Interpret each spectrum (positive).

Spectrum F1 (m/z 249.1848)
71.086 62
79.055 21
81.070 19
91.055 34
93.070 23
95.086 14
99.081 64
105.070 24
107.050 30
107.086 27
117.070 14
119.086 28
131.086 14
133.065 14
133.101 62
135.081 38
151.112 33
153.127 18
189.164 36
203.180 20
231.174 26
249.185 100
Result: Composition C16H25O2+; not identified further. Eluted at 657 s.
Peak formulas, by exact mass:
m/z 71.086 C5H11+ (loss of C11H14O2)
m/z 79.055 C6H7+ (loss of C10H18O2)
m/z 81.070 C6H9+ (loss of C10H16O2)
m/z 91.055 C7H7+ (loss of C9H18O2)
m/z 93.070 C7H9+ (loss of C9H16O2)
m/z 95.086 C7H11+ (loss of C9H14O2)
m/z 99.081 C6H11O+ (loss of C10H14O)
m/z 105.070 C8H9+ (loss of C8H16O2)
m/z 107.050 C7H7O+ (loss of C9H18O)
m/z 107.086 C8H11+ (loss of C8H14O2)
m/z 117.070 C9H9+ (loss of C7H16O2)
m/z 119.086 C9H11+ (loss of C7H14O2)
m/z 131.086 C10H11+ (loss of C6H14O2)
m/z 133.065 C9H9O+ (loss of C7H16O)
m/z 133.101 C10H13+ (loss of C6H12O2)
m/z 135.081 C9H11O+ (loss of C7H14O)
m/z 151.112 C10H15O+ (loss of C6H10O)
m/z 153.127 C10H17O+ (loss of C6H8O)
m/z 189.164 C14H21+ (loss of C2H4O2)
m/z 203.180 C15H23+ (loss of CH2O2)
m/z 231.174 C16H23O+ (loss of H2O)
m/z 249.185 C16H25O2+ (precursor)

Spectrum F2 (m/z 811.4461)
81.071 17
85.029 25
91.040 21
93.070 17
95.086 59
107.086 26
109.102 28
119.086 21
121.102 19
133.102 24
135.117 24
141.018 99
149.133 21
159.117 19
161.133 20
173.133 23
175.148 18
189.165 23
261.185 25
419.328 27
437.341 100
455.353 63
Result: [M+H]+ of C42H66O15: Spinasaponin B, CC1(C)CCC2(C(=O)O)CCC3(C)C(=CCC4C5(C)CCC(OC6OC(C(=O)O)C(O)C(OC7OC(CO)C(O)C(O)C7O)C6O)C(C)(CO)C5CCC43C)C2C1, or an isomer much like it. Likely class: Prenol lipids. Eluted at 653 s.
Peak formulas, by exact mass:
m/z 81.071 C6H9+
m/z 85.029 C4H5O2+
m/z 91.040 C3H7O3+
m/z 93.070 C7H9+
m/z 95.086 C7H11+
m/z 107.086 C8H11+
m/z 109.102 C8H13+
m/z 119.086 C9H11+
m/z 121.102 C9H13+
m/z 133.102 C10H13+
m/z 135.117 C10H15+
m/z 141.018 C6H5O4+
m/z 149.133 C11H17+
m/z 159.117 C12H15+
m/z 161.133 C12H17+
m/z 173.133 C13H17+
m/z 175.148 C13H19+
m/z 189.165 C14H21+
m/z 261.185 C17H25O2+
m/z 437.341 C30H45O2+
m/z 455.353 C30H47O3+

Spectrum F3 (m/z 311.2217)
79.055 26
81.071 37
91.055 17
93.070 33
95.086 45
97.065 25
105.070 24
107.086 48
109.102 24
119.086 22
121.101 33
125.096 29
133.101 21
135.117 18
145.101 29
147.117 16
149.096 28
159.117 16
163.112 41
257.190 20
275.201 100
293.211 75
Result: Composition C18H31O4+; not identified further. Likely class: Fatty Acyls. Eluted at 668 s.
Peak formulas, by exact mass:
m/z 79.055 C6H7+
m/z 81.071 C6H9+
m/z 91.055 C7H7+
m/z 93.070 C7H9+
m/z 95.086 C7H11+
m/z 97.065 C6H9O+
m/z 105.070 C8H9+
m/z 107.086 C8H11+
m/z 109.102 C8H13+
m/z 119.086 C9H11+ (loss of C9H20O4)
m/z 121.101 C9H13+ (loss of C9H18O4)
m/z 125.096 C8H13O+ (loss of C10H18O3)
m/z 133.101 C10H13+ (loss of C8H18O4)
m/z 135.117 C10H15+ (loss of C8H16O4)
m/z 145.101 C11H13+ (loss of C7H18O4)
m/z 147.117 C11H15+ (loss of C7H16O4)
m/z 149.096 C10H13O+ (loss of C8H18O3)
m/z 159.117 C12H15+ (loss of C6H16O4)
m/z 163.112 C11H15O+ (loss of C7H16O3)
m/z 257.190 C18H25O+ (loss of 3 H2O)
m/z 275.201 C18H27O2+ (loss of 2 H2O)
m/z 293.211 C18H29O3+ (loss of H2O)

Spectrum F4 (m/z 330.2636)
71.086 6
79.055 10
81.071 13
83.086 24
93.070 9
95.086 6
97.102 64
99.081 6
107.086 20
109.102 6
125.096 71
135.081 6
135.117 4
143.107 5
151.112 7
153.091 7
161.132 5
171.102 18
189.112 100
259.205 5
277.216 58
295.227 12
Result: Composition C18H36NO4+; not identified further. Likely class: Fatty Acyls. Eluted at 662 s.
Peak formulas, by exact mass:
m/z 71.086 C5H11+
m/z 79.055 C6H7+
m/z 81.071 C6H9+
m/z 83.086 C6H11+
m/z 93.070 C7H9+
m/z 95.086 C7H11+
m/z 97.102 C7H13+
m/z 99.081 C6H11O+
m/z 107.086 C8H11+
m/z 109.102 C8H13+
m/z 125.096 C8H13O+
m/z 135.081 C9H11O+ (loss of C9H25NO3)
m/z 135.117 C10H15+ (loss of C8H21NO4)
m/z 143.107 C8H15O2+ (loss of C10H21NO2)
m/z 151.112 C10H15O+ (loss of C8H21NO3)
m/z 153.091 C9H13O2+ (loss of C9H23NO2)
m/z 161.132 C12H17+ (loss of C6H19NO4)
m/z 171.102 C9H15O3+ (loss of C9H21NO)
m/z 189.112 C9H17O4+ (loss of C9H19N)
m/z 277.216 C18H29O2+ (loss of 2 H2O + NH3)
m/z 295.227 C18H31O3+ (loss of H2O + NH3)

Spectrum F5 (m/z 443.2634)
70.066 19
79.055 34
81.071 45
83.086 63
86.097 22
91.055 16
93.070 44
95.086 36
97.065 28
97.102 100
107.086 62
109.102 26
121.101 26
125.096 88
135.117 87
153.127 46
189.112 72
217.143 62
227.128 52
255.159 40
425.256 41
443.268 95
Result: No annotation. Eluted at 637 s.

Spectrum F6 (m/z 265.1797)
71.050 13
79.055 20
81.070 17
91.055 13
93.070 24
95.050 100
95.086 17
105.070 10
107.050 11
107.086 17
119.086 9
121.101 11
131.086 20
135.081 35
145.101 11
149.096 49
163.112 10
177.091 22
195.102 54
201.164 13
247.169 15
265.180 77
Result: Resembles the [M+H-H2O]+ spectrum of FA 18:3;O2 (m/z 293.2111); the precursor differs by -C2H4. (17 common, 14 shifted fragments) Ion formula C16H25O3+. The link is tentative. Eluted at 667 s.
Peak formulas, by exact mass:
m/z 71.050 C4H7O+ (loss of C12H18O2)
m/z 79.055 C6H7+ (loss of C10H18O3)
m/z 81.070 C6H9+ (loss of C10H16O3)
m/z 91.055 C7H7+ (loss of C9H18O3)
m/z 93.070 C7H9+ (loss of C9H16O3)
m/z 95.050 C6H7O+ (loss of C10H18O2)
m/z 95.086 C7H11+ (loss of C9H14O3)
m/z 105.070 C8H9+ (loss of C8H16O3)
m/z 107.050 C7H7O+ (loss of C9H18O2)
m/z 107.086 C8H11+ (loss of C8H14O3)
m/z 119.086 C9H11+ (loss of C7H14O3)
m/z 121.101 C9H13+ (loss of C7H12O3)
m/z 131.086 C10H11+ (loss of C6H14O3)
m/z 135.081 C9H11O+ (loss of C7H14O2)
m/z 145.101 C11H13+ (loss of C5H12O3)
m/z 149.096 C10H13O+ (loss of C6H12O2)
m/z 163.112 C11H15O+ (loss of C5H10O2)
m/z 177.091 C11H13O2+ (loss of C5H12O)
m/z 195.102 C11H15O3+ (loss of C5H10)
m/z 247.169 C16H23O2+ (loss of H2O)
m/z 265.180 C16H25O3+ (precursor)

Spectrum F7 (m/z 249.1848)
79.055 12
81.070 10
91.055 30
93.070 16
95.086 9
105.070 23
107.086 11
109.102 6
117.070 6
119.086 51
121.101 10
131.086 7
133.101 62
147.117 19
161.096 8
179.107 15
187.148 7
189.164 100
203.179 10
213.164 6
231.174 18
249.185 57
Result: Composition C16H25O2+; not identified further. Eluted at 633 s.
Peak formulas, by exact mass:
m/z 79.055 C6H7+ (loss of C10H18O2)
m/z 81.070 C6H9+ (loss of C10H16O2)
m/z 91.055 C7H7+ (loss of C9H18O2)
m/z 93.070 C7H9+ (loss of C9H16O2)
m/z 95.086 C7H11+ (loss of C9H14O2)
m/z 105.070 C8H9+ (loss of C8H16O2)
m/z 107.086 C8H11+ (loss of C8H14O2)
m/z 109.102 C8H13+ (loss of C8H12O2)
m/z 117.070 C9H9+ (loss of C7H16O2)
m/z 119.086 C9H11+ (loss of C7H14O2)
m/z 121.101 C9H13+ (loss of C7H12O2)
m/z 131.086 C10H11+ (loss of C6H14O2)
m/z 133.101 C10H13+ (loss of C6H12O2)
m/z 147.117 C11H15+ (loss of C5H10O2)
m/z 161.096 C11H13O+ (loss of C5H12O)
m/z 179.107 C11H15O2+ (loss of C5H10)
m/z 187.148 C14H19+ (loss of C2H6O2)
m/z 189.164 C14H21+ (loss of C2H4O2)
m/z 203.179 C15H23+ (loss of CH2O2)
m/z 213.164 C16H21+ (loss of 2 H2O)
m/z 231.174 C16H23O+ (loss of H2O)
m/z 249.185 C16H25O2+ (precursor)

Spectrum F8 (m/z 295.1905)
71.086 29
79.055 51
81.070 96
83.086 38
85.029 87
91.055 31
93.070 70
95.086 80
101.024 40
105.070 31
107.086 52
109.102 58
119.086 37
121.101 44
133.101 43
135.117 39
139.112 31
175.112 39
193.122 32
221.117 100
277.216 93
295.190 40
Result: Composition C17H27O4+; not identified further. Eluted at 674 s.
Peak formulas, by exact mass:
m/z 71.086 C5H11+
m/z 79.055 C6H7+
m/z 81.070 C6H9+
m/z 83.086 C6H11+
m/z 85.029 C4H5O2+
m/z 91.055 C7H7+
m/z 93.070 C7H9+
m/z 95.086 C7H11+
m/z 101.024 C4H5O3+ (loss of C13H22O)
m/z 105.070 C8H9+ (loss of C9H18O4)
m/z 107.086 C8H11+ (loss of C9H16O4)
m/z 109.102 C8H13+ (loss of C9H14O4)
m/z 119.086 C9H11+ (loss of C8H16O4)
m/z 121.101 C9H13+ (loss of C8H14O4)
m/z 133.101 C10H13+ (loss of C7H14O4)
m/z 135.117 C10H15+ (loss of C7H12O4)
m/z 139.112 C9H15O+ (loss of C8H12O3)
m/z 175.112 C12H15O+ (loss of C5H12O3)
m/z 193.122 C12H17O2+ (loss of C5H10O2)
m/z 221.117 C13H17O3+ (loss of C4H10O)
m/z 295.190 C17H27O4+ (precursor)

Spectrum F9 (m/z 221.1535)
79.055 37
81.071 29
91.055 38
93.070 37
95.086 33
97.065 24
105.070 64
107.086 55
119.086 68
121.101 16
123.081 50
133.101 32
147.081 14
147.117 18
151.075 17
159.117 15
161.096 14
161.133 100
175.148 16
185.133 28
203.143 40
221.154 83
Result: Composition C14H21O2+; not identified further. Eluted at 650 s.
Peak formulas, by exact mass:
m/z 79.055 C6H7+ (loss of C8H14O2)
m/z 81.071 C6H9+ (loss of C8H12O2)
m/z 91.055 C7H7+ (loss of C7H14O2)
m/z 93.070 C7H9+ (loss of C7H12O2)
m/z 95.086 C7H11+ (loss of C7H10O2)
m/z 97.065 C6H9O+ (loss of C8H12O)
m/z 105.070 C8H9+ (loss of C6H12O2)
m/z 107.086 C8H11+ (loss of C6H10O2)
m/z 119.086 C9H11+ (loss of C5H10O2)
m/z 121.101 C9H13+ (loss of C5H8O2)
m/z 123.081 C8H11O+ (loss of C6H10O)
m/z 133.101 C10H13+ (loss of C4H8O2)
m/z 147.081 C10H11O+ (loss of C4H10O)
m/z 147.117 C11H15+ (loss of C3H6O2)
m/z 151.075 C9H11O2+ (loss of C5H10)
m/z 159.117 C12H15+ (loss of C2H6O2)
m/z 161.096 C11H13O+ (loss of C3H8O)
m/z 161.133 C12H17+ (loss of C2H4O2)
m/z 175.148 C13H19+ (loss of CH2O2)
m/z 185.133 C14H17+ (loss of 2 H2O)
m/z 203.143 C14H19O+ (loss of H2O)
m/z 221.154 C14H21O2+ (precursor)

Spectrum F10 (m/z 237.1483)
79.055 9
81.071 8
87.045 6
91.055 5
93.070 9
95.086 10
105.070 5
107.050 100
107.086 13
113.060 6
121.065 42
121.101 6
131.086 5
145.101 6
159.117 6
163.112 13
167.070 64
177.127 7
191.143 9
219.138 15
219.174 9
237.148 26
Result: C14H21O3+; most likely C14H20O3 as [M+H]+. No structure assigned. Eluted at 633 s.
Peak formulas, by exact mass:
m/z 79.055 C6H7+ (loss of C8H14O3)
m/z 81.071 C6H9+ (loss of C8H12O3)
m/z 87.045 C4H7O2+ (loss of C10H14O)
m/z 91.055 C7H7+ (loss of C7H14O3)
m/z 93.070 C7H9+ (loss of C7H12O3)
m/z 95.086 C7H11+ (loss of C7H10O3)
m/z 105.070 C8H9+ (loss of C6H12O3)
m/z 107.050 C7H7O+ (loss of C7H14O2)
m/z 107.086 C8H11+ (loss of C6H10O3)
m/z 113.060 C6H9O2+ (loss of C8H12O)
m/z 121.065 C8H9O+ (loss of C6H12O2)
m/z 121.101 C9H13+ (loss of C5H8O3)
m/z 131.086 C10H11+ (loss of C4H10O3)
m/z 145.101 C11H13+ (loss of C3H8O3)
m/z 159.117 C12H15+ (loss of C2H6O3)
m/z 163.112 C11H15O+ (loss of C3H6O2)
m/z 167.070 C9H11O3+ (loss of C5H10)
m/z 177.127 C12H17O+ (loss of C2H4O2)
m/z 191.143 C13H19O+ (loss of CH2O2)
m/z 219.138 C14H19O2+ (loss of H2O)
m/z 237.148 C14H21O3+ (precursor)

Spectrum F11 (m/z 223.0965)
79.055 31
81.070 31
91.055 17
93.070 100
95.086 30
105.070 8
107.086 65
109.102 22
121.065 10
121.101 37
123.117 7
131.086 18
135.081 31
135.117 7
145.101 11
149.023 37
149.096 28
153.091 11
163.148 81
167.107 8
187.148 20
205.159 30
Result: C12H15O4+; most likely C12H14O4 as [M+H]+. No structure assigned. Eluted at 652 s.
Peak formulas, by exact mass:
m/z 79.055 C6H7+ (loss of C6H8O4)
m/z 81.070 C6H9+ (loss of C6H6O4)
m/z 91.055 C7H7+ (loss of C5H8O4)
m/z 93.070 C7H9+ (loss of C5H6O4)
m/z 95.086 C7H11+ (loss of C5H4O4)
m/z 105.070 C8H9+ (loss of C4H6O4)
m/z 107.086 C8H11+ (loss of C4H4O4)
m/z 109.102 C8H13+ (loss of C4H2O4)
m/z 121.065 C8H9O+ (loss of C4H6O3)
m/z 121.101 C9H13+ (loss of C3H2O4)
m/z 123.117 C9H15+ (loss of C3O4)
m/z 131.086 C10H11+ (loss of C2H4O4)
m/z 135.081 C9H11O+ (loss of C3H4O3)
m/z 135.117 C10H15+ (loss of C2O4)
m/z 145.101 C11H13+ (loss of CH2O4)
m/z 149.023 C8H5O3+ (loss of C4H10O)
m/z 149.096 C10H13O+ (loss of C2H2O3)
m/z 153.091 C9H13O2+ (loss of C3H2O2)
m/z 167.107 C10H15O2+ (loss of C2O2)
Possible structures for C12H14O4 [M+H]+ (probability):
Diethyl phthalate, CCOC(=O)c1ccccc1C(=O)OCC: 26%
none of these: 74%

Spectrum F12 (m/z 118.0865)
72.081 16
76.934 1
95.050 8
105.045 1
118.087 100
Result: Composition C5H12NO2+; not identified further. Likely class: Carboxylic acids and derivatives. Eluted at 675 s.
Peak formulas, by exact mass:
m/z 72.081 C4H10N+ (loss of CH2O2)
m/z 118.087 C5H12NO2+ (precursor)

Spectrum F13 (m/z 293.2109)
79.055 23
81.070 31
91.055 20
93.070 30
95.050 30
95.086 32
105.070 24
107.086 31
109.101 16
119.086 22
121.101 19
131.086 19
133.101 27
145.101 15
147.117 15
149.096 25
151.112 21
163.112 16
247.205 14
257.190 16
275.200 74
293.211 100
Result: Composition C18H29O3+; not identified further. Likely class: Fatty Acyls. Eluted at 660 s.
Peak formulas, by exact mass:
m/z 79.055 C6H7+
m/z 81.070 C6H9+
m/z 91.055 C7H7+
m/z 93.070 C7H9+
m/z 95.050 C6H7O+ (loss of C12H22O2)
m/z 95.086 C7H11+ (loss of C11H18O3)
m/z 105.070 C8H9+ (loss of C10H20O3)
m/z 107.086 C8H11+ (loss of C10H18O3)
m/z 109.101 C8H13+ (loss of C10H16O3)
m/z 119.086 C9H11+ (loss of C9H18O3)
m/z 121.101 C9H13+ (loss of C9H16O3)
m/z 131.086 C10H11+ (loss of C8H18O3)
m/z 133.101 C10H13+ (loss of C8H16O3)
m/z 145.101 C11H13+ (loss of C7H16O3)
m/z 147.117 C11H15+ (loss of C7H14O3)
m/z 149.096 C10H13O+ (loss of C8H16O2)
m/z 151.112 C10H15O+ (loss of C8H14O2)
m/z 163.112 C11H15O+ (loss of C7H14O2)
m/z 247.205 C17H27O+ (loss of CH2O2)
m/z 257.190 C18H25O+ (loss of 2 H2O)
m/z 275.200 C18H27O2+ (loss of H2O)
m/z 293.211 C18H29O3+ (precursor)

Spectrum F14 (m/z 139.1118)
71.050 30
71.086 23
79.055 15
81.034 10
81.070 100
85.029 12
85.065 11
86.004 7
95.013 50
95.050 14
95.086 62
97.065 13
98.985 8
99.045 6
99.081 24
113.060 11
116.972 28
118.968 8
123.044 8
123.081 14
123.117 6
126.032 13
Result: Composition C9H15O+; not identified further. Eluted at 648 s.
Peak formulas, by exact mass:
m/z 71.050 C4H7O+ (loss of C5H8)
m/z 71.086 C5H11+ (loss of C4H4O)
m/z 79.055 C6H7+ (loss of C3H8O)
m/z 81.034 C5H5O+ (loss of C4H10)
m/z 81.070 C6H9+ (loss of C3H6O)
m/z 85.065 C5H9O+ (loss of C4H6)
m/z 95.050 C6H7O+ (loss of C3H8)
m/z 95.086 C7H11+ (loss of C2H4O)
m/z 97.065 C6H9O+ (loss of C3H6)
m/z 99.081 C6H11O+ (loss of C3H4)
m/z 123.081 C8H11O+ (loss of CH4)

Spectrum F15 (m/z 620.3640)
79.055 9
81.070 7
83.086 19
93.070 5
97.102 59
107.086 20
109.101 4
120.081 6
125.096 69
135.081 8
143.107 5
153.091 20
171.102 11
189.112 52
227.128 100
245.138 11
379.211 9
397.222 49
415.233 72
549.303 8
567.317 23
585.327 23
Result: Best ion formula, uncertain: C30H54NO12+. Eluted at 666 s.
Peak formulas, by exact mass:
m/z 79.055 C6H7+
m/z 81.070 C6H9+
m/z 83.086 C6H11+
m/z 93.070 C7H9+
m/z 97.102 C7H13+
m/z 107.086 C8H11+
m/z 125.096 C8H13O+
m/z 135.081 C9H11O+
m/z 143.107 C8H15O2+
m/z 153.091 C9H13O2+
m/z 171.102 C9H15O3+
m/z 189.112 C9H17O4+
m/z 227.128 C12H19O4+
m/z 397.222 C21H33O7+
m/z 415.233 C21H35O8+
m/z 567.317 C30H47O10+ (loss of 2 H2O + NH3)
m/z 585.327 C30H49O11+ (loss of H2O + NH3)

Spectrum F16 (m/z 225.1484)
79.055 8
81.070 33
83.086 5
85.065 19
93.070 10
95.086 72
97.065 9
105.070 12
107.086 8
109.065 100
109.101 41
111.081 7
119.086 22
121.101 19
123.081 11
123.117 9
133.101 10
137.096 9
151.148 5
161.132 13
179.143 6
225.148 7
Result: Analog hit: Dodecanedioic acid | O=C(O)CCCCCCCCCCC(=O)O | [M+H-H2O]+ | delta +12.0000 | +C. 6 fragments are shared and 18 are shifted. That gives C13H21O3+. The formula is firmer than the structure. Eluted at 621 s.
Peak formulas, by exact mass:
m/z 79.055 C6H7+ (loss of C7H14O3)
m/z 81.070 C6H9+ (loss of C7H12O3)
m/z 83.086 C6H11+ (loss of C7H10O3)
m/z 85.065 C5H9O+ (loss of C8H12O2)
m/z 93.070 C7H9+ (loss of C6H12O3)
m/z 95.086 C7H11+ (loss of C6H10O3)
m/z 97.065 C6H9O+ (loss of C7H12O2)
m/z 105.070 C8H9+ (loss of C5H12O3)
m/z 107.086 C8H11+ (loss of C5H10O3)
m/z 109.065 C7H9O+ (loss of C6H12O2)
m/z 109.101 C8H13+ (loss of C5H8O3)
m/z 111.081 C7H11O+ (loss of C6H10O2)
m/z 119.086 C9H11+ (loss of C4H10O3)
m/z 121.101 C9H13+ (loss of C4H8O3)
m/z 123.081 C8H11O+ (loss of C5H10O2)
m/z 123.117 C9H15+ (loss of C4H6O3)
m/z 133.101 C10H13+ (loss of C3H8O3)
m/z 137.096 C9H13O+ (loss of C4H8O2)
m/z 161.132 C12H17+ (loss of CH2O2 + H2O)
m/z 179.143 C12H19O+ (loss of CH2O2)
m/z 225.148 C13H21O3+ (precursor)

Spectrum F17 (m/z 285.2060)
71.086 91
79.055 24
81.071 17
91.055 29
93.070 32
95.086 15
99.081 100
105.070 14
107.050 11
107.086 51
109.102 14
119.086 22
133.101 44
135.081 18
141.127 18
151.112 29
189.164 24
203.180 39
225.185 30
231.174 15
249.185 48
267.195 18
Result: Composition C16H29O4+; not identified further. Eluted at 656 s.
Peak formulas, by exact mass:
m/z 71.086 C5H11+
m/z 79.055 C6H7+
m/z 81.071 C6H9+
m/z 91.055 C7H7+ (loss of C9H22O4)
m/z 93.070 C7H9+ (loss of C9H20O4)
m/z 95.086 C7H11+ (loss of C9H18O4)
m/z 99.081 C6H11O+ (loss of C10H18O3)
m/z 105.070 C8H9+ (loss of C8H20O4)
m/z 107.050 C7H7O+ (loss of C9H22O3)
m/z 107.086 C8H11+ (loss of C8H18O4)
m/z 109.102 C8H13+ (loss of C8H16O4)
m/z 119.086 C9H11+ (loss of C7H18O4)
m/z 133.101 C10H13+ (loss of C6H16O4)
m/z 135.081 C9H11O+ (loss of C7H18O3)
m/z 141.127 C9H17O+ (loss of C7H12O3)
m/z 151.112 C10H15O+ (loss of C6H14O3)
m/z 189.164 C14H21+ (loss of C2H8O4)
m/z 203.180 C15H23+ (loss of CH6O4)
m/z 225.185 C14H25O2+ (loss of C2H4O2)
m/z 231.174 C16H23O+ (loss of 3 H2O)
m/z 249.185 C16H25O2+ (loss of 2 H2O)
m/z 267.195 C16H27O3+ (loss of H2O)

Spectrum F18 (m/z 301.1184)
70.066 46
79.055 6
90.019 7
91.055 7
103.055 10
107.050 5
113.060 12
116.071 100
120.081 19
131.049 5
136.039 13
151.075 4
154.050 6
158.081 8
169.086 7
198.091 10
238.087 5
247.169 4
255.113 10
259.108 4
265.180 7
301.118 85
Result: C16H17N2O4+; most likely C16H16N2O4 as [M+H]+. No structure assigned. Eluted at 658 s.
Peak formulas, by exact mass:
m/z 70.066 C4H8N+
m/z 79.055 C6H7+
m/z 90.019 C2H4NO3+
m/z 91.055 C7H7+
m/z 103.055 C8H7+ (loss of C8H10N2O4)
m/z 107.050 C7H7O+ (loss of C9H10N2O3)
m/z 113.060 C6H9O2+ (loss of C10H8N2O2)
m/z 116.071 C5H10NO2+ (loss of C11H7NO2)
m/z 120.081 C8H10N+ (loss of C8H7NO4)
m/z 131.049 C9H7O+ (loss of C7H10N2O3)
m/z 136.039 C7H6NO2+ (loss of C9H11NO2)
m/z 151.075 C9H11O2+ (loss of C7H6N2O2)
m/z 154.050 C7H8NO3+ (loss of C9H9NO)
m/z 158.081 C7H12NO3+ (loss of C9H5NO)
m/z 169.086 C9H13O3+ (loss of C7H4N2O)
m/z 198.091 C13H12NO+ (loss of C3H5NO3)
m/z 238.087 C15H12NO2+ (loss of CH5NO2)
m/z 255.113 C15H15N2O2+ (loss of CH2O2)
m/z 259.108 C14H15N2O3+ (loss of C2H2O)
m/z 301.118 C16H17N2O4+ (precursor)

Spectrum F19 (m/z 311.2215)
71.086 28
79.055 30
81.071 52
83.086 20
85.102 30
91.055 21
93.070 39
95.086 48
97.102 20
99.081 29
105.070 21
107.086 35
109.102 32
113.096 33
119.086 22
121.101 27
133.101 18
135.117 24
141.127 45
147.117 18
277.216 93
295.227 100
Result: Level 3: related to FA 18:3;O, with +O (+15.9949 Da). 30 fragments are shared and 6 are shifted. Ion C18H31O4+, neutral C18H30O4. The link is tentative. Eluted at 644 s.
Peak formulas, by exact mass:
m/z 71.086 C5H11+
m/z 79.055 C6H7+
m/z 81.071 C6H9+
m/z 83.086 C6H11+
m/z 85.102 C6H13+
m/z 91.055 C7H7+
m/z 93.070 C7H9+
m/z 95.086 C7H11+
m/z 97.102 C7H13+
m/z 99.081 C6H11O+
m/z 105.070 C8H9+
m/z 107.086 C8H11+
m/z 109.102 C8H13+
m/z 113.096 C7H13O+ (loss of C11H18O3)
m/z 119.086 C9H11+ (loss of C9H20O4)
m/z 121.101 C9H13+ (loss of C9H18O4)
m/z 133.101 C10H13+ (loss of C8H18O4)
m/z 135.117 C10H15+ (loss of C8H16O4)
m/z 147.117 C11H15+ (loss of C7H16O4)

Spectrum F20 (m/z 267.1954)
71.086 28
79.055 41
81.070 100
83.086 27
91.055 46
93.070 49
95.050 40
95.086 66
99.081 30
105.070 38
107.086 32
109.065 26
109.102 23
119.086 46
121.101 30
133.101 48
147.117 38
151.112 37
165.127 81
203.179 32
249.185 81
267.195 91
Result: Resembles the [M+H-2H2O]+ spectrum of FA 18:2;O3 (m/z 293.2111); the precursor differs by -C2H2. 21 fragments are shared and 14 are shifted. That gives C16H27O3+. The link is tentative. Eluted at 648 s.
Peak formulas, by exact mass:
m/z 71.086 C5H11+ (loss of C11H16O3)
m/z 79.055 C6H7+ (loss of C10H20O3)
m/z 81.070 C6H9+ (loss of C10H18O3)
m/z 83.086 C6H11+ (loss of C10H16O3)
m/z 91.055 C7H7+ (loss of C9H20O3)
m/z 93.070 C7H9+ (loss of C9H18O3)
m/z 95.050 C6H7O+ (loss of C10H20O2)
m/z 95.086 C7H11+ (loss of C9H16O3)
m/z 99.081 C6H11O+ (loss of C10H16O2)
m/z 105.070 C8H9+ (loss of C8H18O3)
m/z 107.086 C8H11+ (loss of C8H16O3)
m/z 109.065 C7H9O+ (loss of C9H18O2)
m/z 109.102 C8H13+ (loss of C8H14O3)
m/z 119.086 C9H11+ (loss of C7H16O3)
m/z 121.101 C9H13+ (loss of C7H14O3)
m/z 133.101 C10H13+ (loss of C6H14O3)
m/z 147.117 C11H15+ (loss of C5H12O3)
m/z 151.112 C10H15O+ (loss of C6H12O2)
m/z 203.179 C15H23+ (loss of CH2O2 + H2O)
m/z 249.185 C16H25O2+ (loss of H2O)
m/z 267.195 C16H27O3+ (precursor)

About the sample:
Species: Streptomyces clavuligerus
Mass spectrometer: Q Exactive
Genotype: wild type
Extract: PBS
Medium: SY
Project: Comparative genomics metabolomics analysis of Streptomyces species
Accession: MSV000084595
